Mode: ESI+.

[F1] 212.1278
194.117   10000 = C11H16NO2+ (loss of H2O), 212.128   9580 = precursor,
57.070   7637 = C4H9+, 166.122   5176 = C10H16NO+ (loss of CH2O2),
167.070   3035 = C9H11O3+ (loss of C2H7N), 70.065   2681 = C4H8N+,
150.091   2118 = C9H12NO+ (loss of C2H6O2), 139.075   1537 = C8H11O2+ (loss of C3H7NO),
170.080   1448 = C8H12NO3+ (loss of C3H6), 85.065   1353 = C5H9O+
Call: The ion is C11H18NO3+. Eluted at 179 s.

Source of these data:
Organism or sample type: Alternaria
Acquired on: Q Exactive
Preparation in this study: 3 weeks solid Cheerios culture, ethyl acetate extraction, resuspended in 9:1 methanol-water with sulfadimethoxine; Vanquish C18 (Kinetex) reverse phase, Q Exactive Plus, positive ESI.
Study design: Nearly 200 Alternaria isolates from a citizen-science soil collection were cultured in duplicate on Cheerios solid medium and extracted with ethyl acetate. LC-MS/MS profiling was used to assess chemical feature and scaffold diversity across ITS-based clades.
Material: fungal culture extract
Extract: ethyl acetate
Time: 3 weeks
Method: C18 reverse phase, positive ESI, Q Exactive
Study: Chemical and Genetic Fungal Diversity
Tags: LCMS, ALTERNARIA
